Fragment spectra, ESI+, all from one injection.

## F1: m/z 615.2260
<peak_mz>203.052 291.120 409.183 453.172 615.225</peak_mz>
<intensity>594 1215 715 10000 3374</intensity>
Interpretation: C26H40NaO15+; most likely C26H40O15 as [M+Na]+. No structure assigned. It comes off at 269 s.
Fragment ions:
- 203.052: C6H12NaO6+
- 291.120: C14H20NaO5+
- 409.183: C19H30NaO8+
- 453.172: C20H30NaO10+ (C6H10O5 lost)
- 615.225: C26H40NaO15+ (precursor)

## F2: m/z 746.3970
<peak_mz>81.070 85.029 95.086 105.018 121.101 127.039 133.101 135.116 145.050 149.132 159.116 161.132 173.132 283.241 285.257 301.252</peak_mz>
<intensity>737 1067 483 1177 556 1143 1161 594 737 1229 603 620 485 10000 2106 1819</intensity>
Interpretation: C36H60NO15+; most likely C36H56O15 as [M+NH4]+. No structure assigned. Likely class: Steroids and steroid derivatives. It comes off at 301 s.
Fragment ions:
- 81.070: C6H9+
- 85.029: C4H5O2+
- 95.086: C7H11+
- 105.018: C3H5O4+
- 121.101: C9H13+
- 127.039: C6H7O3+
- 133.101: C10H13+
- 135.116: C10H15+
- 145.050: C6H9O4+
- 149.132: C11H17+
- 159.116: C12H15+
- 161.132: C12H17+
- 173.132: C13H17+
- 283.241: C21H31+
- 285.257: C21H33+
- 301.252: C21H33O+

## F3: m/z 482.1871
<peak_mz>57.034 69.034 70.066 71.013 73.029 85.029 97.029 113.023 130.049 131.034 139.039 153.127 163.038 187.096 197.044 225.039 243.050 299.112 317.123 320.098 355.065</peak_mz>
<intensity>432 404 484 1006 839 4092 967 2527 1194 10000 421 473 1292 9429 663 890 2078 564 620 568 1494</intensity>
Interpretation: Best ion formula, uncertain: C19H32NO13+. It comes off at 284 s.
Fragment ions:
- 57.034: C3H5O+
- 69.034: C4H5O+
- 71.013: C3H3O2+
- 73.029: C3H5O2+
- 85.029: C4H5O2+
- 97.029: C5H5O2+
- 113.023: C5H5O3+
- 131.034: C5H7O4+
- 139.039: C7H7O3+
- 153.127: C10H17O+
- 163.038: C9H7O3+
- 187.096: C9H15O4+
- 197.044: C9H9O5+
- 225.039: C10H9O6+
- 243.050: C10H11O7+
- 299.112: C14H19O7+ (C5H13NO6 lost)
- 317.123: C14H21O8+ (C5H11NO5 lost)
- 320.098: C12H18NO9+ (C7H14O4 lost)

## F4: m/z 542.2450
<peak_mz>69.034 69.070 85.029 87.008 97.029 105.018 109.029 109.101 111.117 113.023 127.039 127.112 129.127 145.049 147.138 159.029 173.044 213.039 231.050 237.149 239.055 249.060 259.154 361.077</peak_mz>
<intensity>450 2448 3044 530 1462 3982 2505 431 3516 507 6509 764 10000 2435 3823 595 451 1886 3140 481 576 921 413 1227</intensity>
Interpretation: C22H40NO14+; most likely C22H36O14 as [M+NH4]+. No structure assigned. Likely class: Fatty Acyls. It comes off at 280 s.
Fragment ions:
- 69.034: C4H5O+
- 69.070: C5H9+
- 85.029: C4H5O2+
- 87.008: C3H3O3+
- 97.029: C5H5O2+
- 105.018: C3H5O4+
- 109.029: C6H5O2+
- 109.101: C8H13+
- 111.117: C8H15+
- 113.023: C5H5O3+
- 127.039: C6H7O3+
- 127.112: C8H15O+
- 129.127: C8H17O+
- 145.049: C6H9O4+
- 147.138: C8H19O2+
- 159.029: C6H7O5+
- 173.044: C7H9O5+
- 213.039: C9H9O6+
- 231.050: C9H11O7+
- 237.149: C14H21O3+
- 239.055: C11H11O6+
- 249.060: C9H13O8+
- 259.154: C13H23O5+

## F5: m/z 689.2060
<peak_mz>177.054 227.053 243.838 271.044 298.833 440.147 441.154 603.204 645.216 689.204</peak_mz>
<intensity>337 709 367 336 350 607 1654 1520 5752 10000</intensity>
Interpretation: C31H38NaO16+; most likely C31H38O16 as [M+Na]+. No structure assigned. Likely class: Lignan glycosides. It comes off at 297 s.
Fragment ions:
- 177.054: C10H9O3+
- 227.053: C8H12NaO6+
- 271.044: C9H12NaO8+
- 440.147: C24H24O8+•
- 603.204: C28H36NaO13+ (C3H2O3 lost)
- 645.216: C30H38NaO14+ (CO2 lost)
- 689.204: C31H38NaO16+ (precursor)

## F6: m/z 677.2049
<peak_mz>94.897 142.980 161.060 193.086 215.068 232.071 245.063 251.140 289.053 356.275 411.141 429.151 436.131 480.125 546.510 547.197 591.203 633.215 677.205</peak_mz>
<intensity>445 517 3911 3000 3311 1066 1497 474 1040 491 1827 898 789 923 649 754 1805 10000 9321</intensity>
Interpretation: C30H38NaO16+; most likely C30H38O16 as [M+Na]+. No structure assigned. It comes off at 282 s.
Chance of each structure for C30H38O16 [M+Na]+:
- COc1cc(C(O)C(CO)Oc2c(OC)cc(C=CCOC3OC(COC(=O)CC(=O)O)C(O)C(O)C3O)cc2OC)ccc1O (in silico), p=12%
- none of these, p=88%
Fragment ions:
- 161.060: C10H9O2+
- 193.086: C11H13O3+
- 215.068: C11H12NaO3+
- 232.071: C11H13NaO4+•
- 245.063: C8H14NaO7+
- 251.140: C16H20NaO+
- 289.053: C9H14NaO9+
- 411.141: C21H24NaO7+
- 429.151: C21H26NaO8+
- 591.203: C27H36NaO13+ (C3H2O3 lost)
- 633.215: C29H38NaO14+ (CO2 lost)
- 677.205: C30H38NaO16+ (precursor)

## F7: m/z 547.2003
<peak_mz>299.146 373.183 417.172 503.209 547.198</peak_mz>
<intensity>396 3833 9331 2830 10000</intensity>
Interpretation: C22H36NaO14+; most likely C22H36O14 as [M+Na]+. No structure assigned. Another ion of the same compound would help confirm this. It comes off at 278 s.
Fragment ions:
- 299.146: C13H24NaO6+
- 373.183: C16H30NaO8+ (C6H6O6 lost)
- 417.172: C17H30NaO10+ (C5H6O4 lost)
- 503.209: C21H36NaO12+ (CO2 lost)
- 547.198: C22H36NaO14+ (precursor)

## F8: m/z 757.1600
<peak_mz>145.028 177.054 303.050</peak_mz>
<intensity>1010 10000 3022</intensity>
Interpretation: Best ion formula, uncertain: C35H33O19+. It comes off at 267 s.
Fragment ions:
- 145.028: C9H5O2+
- 177.054: C10H9O3+
- 303.050: C15H11O7+

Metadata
Sample origin: Euonymus atropurpureus
MS platform: Orbitrap Fusion
Material: leaf
Setting: botanical garden, adult live plants
Title: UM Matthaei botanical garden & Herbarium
Tags: Plant peptides
